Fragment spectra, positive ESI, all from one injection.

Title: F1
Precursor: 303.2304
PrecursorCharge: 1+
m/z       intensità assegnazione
81.0714   20        C6H9+
91.0555   14        C7H7+
93.0731   16
95.0857   24        C7H11+
99.0484   4
105.0698  14        C8H9+
105.0995  5
107.0863  10        C8H11+
109.1001  9         C8H13+
119.0877  16
121.1027  6         C9H13+
123.1148  7         C9H15+
131.0844  16        C10H11+
132.0840  5
133.1017  100
134.1041  13
135.0769  5
135.1148  6         C10H15+
145.0986  10
147.1135  13
148.1386  6
149.1391  5
159.1236  7
160.1287  5
161.1306  9         C12H17+
163.1480  5         C12H19+
173.1295  20
175.1415  6
195.1407  5
207.1333  7
229.1702  8
247.1668  6         C16H23O2+
249.1915  7
283.2226  4
301.2126  4
303.2340  9         precursor
$$$$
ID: Ion formula C20H31O2+; adduct and structure open. (p = 0.99). Elutes at 16.8 min.

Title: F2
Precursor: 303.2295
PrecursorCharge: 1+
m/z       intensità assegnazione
67.0535   13        C5H7+
73.0543   7
81.0691   13        C6H9+
91.0531   9         C7H7+
93.0709   20        C7H9+
95.0851   28        C7H11+
105.0671  26
106.0763  5
107.0861  15        C8H11+
109.1010  9         C8H13+
110.1054  5
117.0671  6
119.0829  16
121.0981  6
133.1001  100
134.1045  22
135.1184  10        C10H15+
145.1012  15
146.1079  6
147.1160  11        C11H15+
148.1274  5
149.1382  8
151.1098  12        C10H15O+
159.1158  12        C12H15+
161.1351  13
163.1455  8
165.1407  5
171.1224  6
173.1355  7
181.1255  5
207.1408  8
247.1714  7         C16H23O2+
301.2151  11
303.2303  14        precursor
$$$$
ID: Ion formula C20H31O2+; adduct and structure open. (p = 0.99). Elutes at 19.6 min.

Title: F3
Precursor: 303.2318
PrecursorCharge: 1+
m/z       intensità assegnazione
81.0708   13        C6H9+
91.0521   8
93.0696   10        C7H9+
95.0875   12
105.0703  18        C8H9+
107.0841  13        C8H11+
109.0992  4         C8H13+
119.0855  14        C9H11+
120.1030  4
121.1053  7
123.1158  9         C9H15+
131.0869  8         C10H11+
133.1020  100
134.1047  9
135.1171  9         C10H15+
145.1001  10
147.1151  13        C11H15+
148.1231  4
149.1314  6         C11H17+
151.1094  8
157.0952  6
159.1181  9         C12H15+
161.1357  9
162.0999  4
173.1349  5
186.1411  6
191.1424  5         C13H19O+
193.1155  5
195.1316  5
199.1487  4         C15H19+
207.1359  5         C13H19O2+
229.1181  4
255.1782  6
$$$$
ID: Ion formula C20H31O2+; adduct and structure open. (p = 1.00). Elutes at 19.6 min.

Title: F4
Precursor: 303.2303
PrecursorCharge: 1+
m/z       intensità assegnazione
67.0551   8         C5H7+
81.0710   5         C6H9+
91.0559   14        C7H7+
92.0572   4
93.0690   14        C7H9+
95.0896   13
105.0700  19        C8H9+
107.0819  5
109.1001  13        C8H13+
119.0850  9         C9H11+
120.0967  4
121.1031  5
123.1158  4         C9H15+
131.0825  4
133.1016  100
134.1070  5
135.1176  5         C10H15+
145.0981  11
147.1133  16
159.1168  6         C12H15+
161.1324  7         C12H17+
165.1874  5
171.1093  4
173.1310  7         C13H17+
173.1695  4
189.1630  4         C14H21+
203.1641  4
207.1418  8
211.1451  5
213.1826  5         C13H25O2+
228.2634  4
247.1799  4
297.2490  5
$$$$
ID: Ion formula C20H31O2+; adduct and structure open. (p = 0.99). Elutes at 21.4 min.

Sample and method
Sample origin: Eremophila simulans
MS platform: micrOTOF-Q II
This injection: phylogenetic clade: h12; material: leaf extract; setting: eremean
Dataset: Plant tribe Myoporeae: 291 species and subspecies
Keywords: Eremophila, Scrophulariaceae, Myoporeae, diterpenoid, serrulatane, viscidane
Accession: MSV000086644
